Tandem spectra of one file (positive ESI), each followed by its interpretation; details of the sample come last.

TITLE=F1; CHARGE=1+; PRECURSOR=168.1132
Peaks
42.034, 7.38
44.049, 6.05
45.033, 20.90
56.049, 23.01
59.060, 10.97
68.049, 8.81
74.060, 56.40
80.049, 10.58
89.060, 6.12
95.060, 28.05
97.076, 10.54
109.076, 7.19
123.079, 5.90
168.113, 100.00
The ion is C8H14N3O+. Confidence 0.96. It comes off at 540 s. Collision energy 35.
Peaks: m/z 168.113 C8H14N3O+ precursor; m/z 123.079 C6H9N3+•; m/z 109.076 C6H9N2+; m/z 97.076 C5H9N2+; m/z 95.060 C5H7N2+; m/z 80.049 C5H6N+; m/z 74.060 C3H8NO+; m/z 68.049 C4H6N+; m/z 59.060 C2H7N2+; m/z 56.049 C3H6N+; m/z 45.033 C2H5O+; m/z 44.049 C2H6N+; m/z 42.034 C2H4N+

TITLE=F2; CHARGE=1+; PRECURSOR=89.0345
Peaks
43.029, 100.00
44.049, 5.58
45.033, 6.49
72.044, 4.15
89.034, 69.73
Ion C2H5N2O2+, likely [M+H]+ of C2H4N2O2; structure open. Likely class: Carboxylic acids and derivatives. Confidence 0.99. It comes off at 547 s. Collision energy 35.

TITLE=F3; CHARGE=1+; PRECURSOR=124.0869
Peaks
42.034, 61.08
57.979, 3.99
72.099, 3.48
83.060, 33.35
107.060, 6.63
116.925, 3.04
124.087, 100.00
The ion is C6H10N3+. Confidence 1.00. It comes off at 550 s. Collision energy 35.
Peaks: m/z 124.087 C6H10N3+ precursor; m/z 107.060 C6H7N2+; m/z 83.060 C4H7N2+; m/z 42.034 C2H4N+

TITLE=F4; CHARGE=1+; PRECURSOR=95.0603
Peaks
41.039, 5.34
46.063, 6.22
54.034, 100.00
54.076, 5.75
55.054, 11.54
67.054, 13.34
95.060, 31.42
The ion is C5H7N2+. Confidence 1.00. It comes off at 541 s. Collision energy 35.
Peaks: m/z 95.060 C5H7N2+ precursor; m/z 55.054 C4H7+; m/z 54.034 C3H4N+; m/z 41.039 C3H5+

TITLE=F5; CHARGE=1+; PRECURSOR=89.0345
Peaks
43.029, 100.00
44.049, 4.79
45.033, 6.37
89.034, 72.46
Ion C2H5N2O2+, likely [M+H]+ of C2H4N2O2; structure open. Likely class: Carboxylic acids and derivatives. Confidence 0.99. It comes off at 552 s. Collision energy 35.

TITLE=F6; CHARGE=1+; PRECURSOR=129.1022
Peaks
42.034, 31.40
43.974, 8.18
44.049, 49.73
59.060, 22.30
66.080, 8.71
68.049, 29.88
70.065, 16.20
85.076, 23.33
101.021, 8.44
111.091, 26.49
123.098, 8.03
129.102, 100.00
Ion C6H13N2O+, likely [M+H]+ of C6H12N2O; structure open. Confidence 0.82. It comes off at 543 s. Collision energy 35.
Peaks: m/z 129.102 C6H13N2O+ precursor; m/z 111.091 C6H11N2+; m/z 85.076 C4H9N2+; m/z 70.065 C4H8N+; m/z 68.049 C4H6N+; m/z 59.060 C2H7N2+; m/z 44.049 C2H6N+; m/z 42.034 C2H4N+
Candidates for C6H12N2O [M+H]+, with the chance of each: CC1=NC(C)CC(O)N1 (in silico) 0.10; N-ethenyl-2-hydroxy-N'-methylpropanimidamide, C=CNC(=NC)C(C)O 0.04; not listed 0.86

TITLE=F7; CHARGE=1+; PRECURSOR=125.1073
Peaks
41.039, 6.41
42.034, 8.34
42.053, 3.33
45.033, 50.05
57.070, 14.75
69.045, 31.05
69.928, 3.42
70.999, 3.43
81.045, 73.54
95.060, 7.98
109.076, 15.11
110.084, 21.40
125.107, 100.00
The ion is C7H13N2+. Likely class: Azoles. Confidence 1.00. It comes off at 549 s. Collision energy 35.
Peaks: m/z 125.107 C7H13N2+ precursor; m/z 109.076 C6H9N2+; m/z 95.060 C5H7N2+; m/z 81.045 C4H5N2+; m/z 69.045 C3H5N2+; m/z 57.070 C4H9+; m/z 42.034 C2H4N+; m/z 41.039 C3H5+

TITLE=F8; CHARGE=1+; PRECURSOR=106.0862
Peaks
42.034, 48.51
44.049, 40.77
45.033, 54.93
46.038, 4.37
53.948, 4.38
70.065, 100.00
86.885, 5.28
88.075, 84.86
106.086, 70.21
[M+H]+ of Diethanolamine (C4H11NO2); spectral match. OCCNCCO. Compound class: Organonitrogen compounds. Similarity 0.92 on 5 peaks. It comes off at 552 s. Collision energy 35.
Peaks: m/z 106.086 C4H12NO2+ precursor; m/z 88.075 C4H10NO+; m/z 70.065 C4H8N+; m/z 45.033 C2H5O+; m/z 44.049 C2H6N+; m/z 42.034 C2H4N+

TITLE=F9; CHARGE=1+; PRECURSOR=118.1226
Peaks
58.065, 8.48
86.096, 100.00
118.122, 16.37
The ion is C6H16NO+. Confidence 1.00. It comes off at 548 s. Collision energy 35.
Peaks: m/z 118.122 C6H16NO+ precursor; m/z 86.096 C5H12N+; m/z 58.065 C3H8N+

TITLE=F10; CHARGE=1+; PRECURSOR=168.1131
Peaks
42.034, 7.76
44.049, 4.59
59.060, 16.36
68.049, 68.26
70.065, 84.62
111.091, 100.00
The ion is C8H14N3O+. Confidence 0.99. It comes off at 542 s. Collision energy 35.
Peaks: m/z 111.091 C6H11N2+; m/z 70.065 C4H8N+; m/z 68.049 C4H6N+; m/z 59.060 C2H7N2+; m/z 44.049 C2H6N+; m/z 42.034 C2H4N+

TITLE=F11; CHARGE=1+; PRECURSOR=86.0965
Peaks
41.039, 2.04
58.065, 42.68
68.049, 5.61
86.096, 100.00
The ion is C5H12N+. Confidence 1.00. It comes off at 546 s. Collision energy 35.
Peaks: m/z 86.096 C5H12N+ precursor; m/z 58.065 C3H8N+; m/z 41.039 C3H5+

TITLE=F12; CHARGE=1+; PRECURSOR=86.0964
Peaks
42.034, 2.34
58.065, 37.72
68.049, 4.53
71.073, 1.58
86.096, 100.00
The ion is C5H12N+. Confidence 1.00. It comes off at 551 s. Collision energy 35.
Peaks: m/z 86.096 C5H12N+ precursor; m/z 58.065 C3H8N+; m/z 42.034 C2H4N+

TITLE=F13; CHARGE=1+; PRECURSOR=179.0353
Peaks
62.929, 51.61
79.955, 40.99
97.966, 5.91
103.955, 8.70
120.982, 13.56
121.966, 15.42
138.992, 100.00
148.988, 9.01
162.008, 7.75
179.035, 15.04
Unknown. It comes off at 554 s. Collision energy 35.

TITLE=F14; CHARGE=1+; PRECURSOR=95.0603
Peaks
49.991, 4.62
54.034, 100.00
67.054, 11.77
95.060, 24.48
The ion is C5H7N2+. Confidence 0.99. It comes off at 552 s. Collision energy 35.
Peaks: m/z 95.060 C5H7N2+ precursor; m/z 54.034 C3H4N+

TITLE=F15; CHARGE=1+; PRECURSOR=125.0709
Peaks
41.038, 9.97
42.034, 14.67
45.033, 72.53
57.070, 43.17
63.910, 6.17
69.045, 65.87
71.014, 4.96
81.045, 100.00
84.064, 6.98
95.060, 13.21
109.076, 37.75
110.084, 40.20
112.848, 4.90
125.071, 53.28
The ion is C6H9N2O+. Confidence 1.00. It comes off at 545 s. Collision energy 35.
Peaks: m/z 125.071 C6H9N2O+ precursor; m/z 95.060 C5H7N2+; m/z 81.045 C4H5N2+; m/z 69.045 C3H5N2+; m/z 57.070 C4H9+; m/z 45.033 C2H5O+; m/z 42.034 C2H4N+; m/z 41.038 C3H5+
Candidates for C6H9N2O [M]+, with the chance of each: 2-pyrimidin-1-ium-1-ylethanol, OCC[n+]1cccnc1 0.11; OCC[n+]1ccncc1 (in silico) 0.07; OCC[n+]1ccccn1 (in silico) 0.05; not listed 0.77

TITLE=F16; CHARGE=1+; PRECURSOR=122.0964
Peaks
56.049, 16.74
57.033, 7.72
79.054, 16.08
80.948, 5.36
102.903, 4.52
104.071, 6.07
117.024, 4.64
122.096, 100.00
The ion is C8H12N+. Confidence 0.99. It comes off at 546 s. Collision energy 35.
Peaks: m/z 122.096 C8H12N+ precursor; m/z 79.054 C6H7+; m/z 56.049 C3H6N+

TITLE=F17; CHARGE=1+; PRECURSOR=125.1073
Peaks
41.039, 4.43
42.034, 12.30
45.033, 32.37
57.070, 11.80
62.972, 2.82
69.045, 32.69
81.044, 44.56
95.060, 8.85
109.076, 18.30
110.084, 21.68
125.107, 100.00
The ion is C7H13N2+. Likely class: Azoles. Confidence 1.00. It comes off at 544 s. Collision energy 35.
Peaks: m/z 125.107 C7H13N2+ precursor; m/z 109.076 C6H9N2+; m/z 95.060 C5H7N2+; m/z 81.044 C4H5N2+; m/z 69.045 C3H5N2+; m/z 57.070 C4H9+; m/z 42.034 C2H4N+; m/z 41.039 C3H5+

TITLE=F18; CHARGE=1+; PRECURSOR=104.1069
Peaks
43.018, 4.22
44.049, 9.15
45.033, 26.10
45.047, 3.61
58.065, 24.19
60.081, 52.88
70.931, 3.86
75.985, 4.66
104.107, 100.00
Level 2: Choline | C5H14NO | [M]+ | C[N+](C)(C)CCO. (Organonitrogen compounds). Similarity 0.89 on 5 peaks. It comes off at 552 s. Collision energy 35.
Peaks: m/z 104.107 C5H14NO+ precursor; m/z 60.081 C3H10N+ protonated trimethylamine; m/z 58.065 C3H8N+ dimethyliminium; m/z 45.033 C2H5O+; m/z 44.049 C2H6N+; m/z 43.018 C2H3O+

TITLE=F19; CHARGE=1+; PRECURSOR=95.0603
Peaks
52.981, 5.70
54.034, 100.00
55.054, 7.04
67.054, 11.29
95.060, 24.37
The ion is C5H7N2+. Confidence 1.00. It comes off at 547 s. Collision energy 35.
Peaks: m/z 95.060 C5H7N2+ precursor; m/z 55.054 C4H7+; m/z 54.034 C3H4N+

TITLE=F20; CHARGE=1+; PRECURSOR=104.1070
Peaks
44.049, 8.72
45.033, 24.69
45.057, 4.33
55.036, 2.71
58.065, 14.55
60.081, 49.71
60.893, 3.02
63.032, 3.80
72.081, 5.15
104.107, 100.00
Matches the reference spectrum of Choline. Formula C5H14NO, ion [M]+, structure C[N+](C)(C)CCO. Class: Organic nitrogen compounds > Organonitrogen compounds. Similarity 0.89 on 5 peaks. It comes off at 542 s. Collision energy 35.
Peaks: m/z 104.107 C5H14NO+ precursor; m/z 60.081 C3H10N+ protonated trimethylamine; m/z 58.065 C3H8N+ dimethyliminium; m/z 45.033 C2H5O+; m/z 44.049 C2H6N+

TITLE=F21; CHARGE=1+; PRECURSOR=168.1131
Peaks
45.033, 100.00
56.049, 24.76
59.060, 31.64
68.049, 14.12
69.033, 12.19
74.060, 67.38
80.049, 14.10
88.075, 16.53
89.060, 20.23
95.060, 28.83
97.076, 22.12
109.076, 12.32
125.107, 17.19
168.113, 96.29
The ion is C8H14N3O+. Confidence 0.96. It comes off at 551 s. Collision energy 35.
Peaks: m/z 168.113 C8H14N3O+ precursor; m/z 125.107 C7H13N2+; m/z 109.076 C6H9N2+; m/z 97.076 C5H9N2+; m/z 95.060 C5H7N2+; m/z 88.075 C4H10NO+; m/z 80.049 C5H6N+; m/z 74.060 C3H8NO+; m/z 69.033 C4H5O+; m/z 68.049 C4H6N+; m/z 59.060 C2H7N2+; m/z 56.049 C3H6N+; m/z 45.033 C2H5O+

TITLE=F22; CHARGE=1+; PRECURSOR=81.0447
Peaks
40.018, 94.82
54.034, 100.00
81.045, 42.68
The ion is C4H5N2+. Confidence 0.99. It comes off at 544 s. Collision energy 35.
Peaks: m/z 81.045 C4H5N2+ precursor; m/z 54.034 C3H4N+; m/z 40.018 C2H2N+

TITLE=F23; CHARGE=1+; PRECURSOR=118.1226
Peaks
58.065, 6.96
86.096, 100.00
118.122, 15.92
The ion is C6H16NO+. Confidence 1.00. It comes off at 543 s. Collision energy 35.
Peaks: m/z 118.122 C6H16NO+ precursor; m/z 86.096 C5H12N+; m/z 58.065 C3H8N+

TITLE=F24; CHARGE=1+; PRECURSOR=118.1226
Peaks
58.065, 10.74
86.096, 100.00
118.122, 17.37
The ion is C6H16NO+. Confidence 1.00. It comes off at 553 s. Collision energy 35.
Peaks: m/z 118.122 C6H16NO+ precursor; m/z 86.096 C5H12N+; m/z 58.065 C3H8N+

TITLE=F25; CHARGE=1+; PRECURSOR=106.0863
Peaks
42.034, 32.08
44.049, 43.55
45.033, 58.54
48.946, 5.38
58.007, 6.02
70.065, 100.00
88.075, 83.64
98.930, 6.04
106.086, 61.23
C4H11NO2, seen as [M+H]+. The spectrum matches Diethanolamine, OCCNCCO (MSI level 2). Belongs to Organic nitrogen compounds > Organonitrogen compounds. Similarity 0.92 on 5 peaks. It comes off at 542 s. Collision energy 35.
Peaks: m/z 106.086 C4H12NO2+ precursor; m/z 88.075 C4H10NO+; m/z 70.065 C4H8N+; m/z 45.033 C2H5O+; m/z 44.049 C2H6N+; m/z 42.034 C2H4N+

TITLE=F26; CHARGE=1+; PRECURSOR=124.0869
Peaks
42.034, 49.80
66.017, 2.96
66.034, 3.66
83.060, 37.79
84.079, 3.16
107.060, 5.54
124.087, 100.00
The ion is C6H10N3+. Confidence 1.00. It comes off at 546 s. Collision energy 35.
Peaks: m/z 124.087 C6H10N3+ precursor; m/z 107.060 C6H7N2+; m/z 83.060 C4H7N2+; m/z 66.034 C4H4N+; m/z 42.034 C2H4N+

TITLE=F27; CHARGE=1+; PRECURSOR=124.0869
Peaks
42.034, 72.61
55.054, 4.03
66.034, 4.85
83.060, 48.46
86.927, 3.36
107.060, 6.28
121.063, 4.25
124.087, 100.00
The ion is C6H10N3+. Confidence 0.98. It comes off at 541 s. Collision energy 35.
Peaks: m/z 124.087 C6H10N3+ precursor; m/z 107.060 C6H7N2+; m/z 83.060 C4H7N2+; m/z 66.034 C4H4N+; m/z 55.054 C4H7+; m/z 42.034 C2H4N+

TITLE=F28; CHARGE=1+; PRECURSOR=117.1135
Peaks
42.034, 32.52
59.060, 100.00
The ion is C4H13N4+. Likely class: Organonitrogen compounds. Confidence 0.99. It comes off at 553 s. Collision energy 35.
Peaks: m/z 59.060 C2H7N2+; m/z 42.034 C2H4N+

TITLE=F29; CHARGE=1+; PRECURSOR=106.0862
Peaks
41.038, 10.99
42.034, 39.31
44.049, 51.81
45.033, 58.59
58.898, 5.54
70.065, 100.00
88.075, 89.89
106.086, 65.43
Putatively Diethanolamine (C4H11NO2, [M+H]+): OCCNCCO. Class: Organic nitrogen compounds / Organonitrogen compounds. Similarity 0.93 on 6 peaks. It comes off at 547 s. Collision energy 35.
Peaks: m/z 106.086 C4H12NO2+ precursor; m/z 88.075 C4H10NO+; m/z 70.065 C4H8N+; m/z 45.033 C2H5O+; m/z 44.049 C2H6N+; m/z 42.034 C2H4N+; m/z 41.038 C3H5+

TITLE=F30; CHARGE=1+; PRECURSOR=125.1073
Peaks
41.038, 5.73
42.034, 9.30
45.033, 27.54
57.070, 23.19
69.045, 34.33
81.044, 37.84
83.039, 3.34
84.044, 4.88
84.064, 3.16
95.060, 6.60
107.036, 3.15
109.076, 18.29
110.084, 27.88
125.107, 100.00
The ion is C7H13N2+. Likely class: Azoles. Confidence 1.00. It comes off at 553 s. Collision energy 35.
Peaks: m/z 125.107 C7H13N2+ precursor; m/z 109.076 C6H9N2+; m/z 95.060 C5H7N2+; m/z 81.044 C4H5N2+; m/z 69.045 C3H5N2+; m/z 57.070 C4H9+; m/z 42.034 C2H4N+; m/z 41.038 C3H5+

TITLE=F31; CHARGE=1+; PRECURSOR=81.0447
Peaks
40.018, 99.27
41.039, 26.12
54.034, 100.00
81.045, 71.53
The ion is C4H5N2+. Confidence 1.00. It comes off at 549 s. Collision energy 35.
Peaks: m/z 81.045 C4H5N2+ precursor; m/z 54.034 C3H4N+; m/z 41.039 C3H5+; m/z 40.018 C2H2N+

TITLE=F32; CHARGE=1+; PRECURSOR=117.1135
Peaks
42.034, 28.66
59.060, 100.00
The ion is C4H13N4+. Likely class: Organonitrogen compounds. Confidence 1.00. It comes off at 543 s. Collision energy 35.
Peaks: m/z 59.060 C2H7N2+; m/z 42.034 C2H4N+

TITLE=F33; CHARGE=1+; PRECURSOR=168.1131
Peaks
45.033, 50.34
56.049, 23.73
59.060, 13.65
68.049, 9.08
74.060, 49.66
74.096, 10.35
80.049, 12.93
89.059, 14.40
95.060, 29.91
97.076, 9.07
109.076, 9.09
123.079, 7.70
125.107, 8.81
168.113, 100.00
The ion is C8H14N3O+. Confidence 0.96. It comes off at 546 s. Collision energy 35.
Peaks: m/z 168.113 C8H14N3O+ precursor; m/z 125.107 C7H13N2+; m/z 123.079 C6H9N3+•; m/z 109.076 C6H9N2+; m/z 97.076 C5H9N2+; m/z 95.060 C5H7N2+; m/z 80.049 C5H6N+; m/z 74.096 C4H12N+; m/z 74.060 C3H8NO+; m/z 68.049 C4H6N+; m/z 59.060 C2H7N2+; m/z 56.049 C3H6N+; m/z 45.033 C2H5O+

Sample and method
Species: Homo sapiens
MS platform: Thermo Orbitrap Fusion Lumos Tribrid
Method: HILIC positive mode
Treatment: rapamycin (mTOR inhibitor)
Material: CAR-T cells
Health: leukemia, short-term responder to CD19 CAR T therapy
Sample: outcome: Short term responders
Project: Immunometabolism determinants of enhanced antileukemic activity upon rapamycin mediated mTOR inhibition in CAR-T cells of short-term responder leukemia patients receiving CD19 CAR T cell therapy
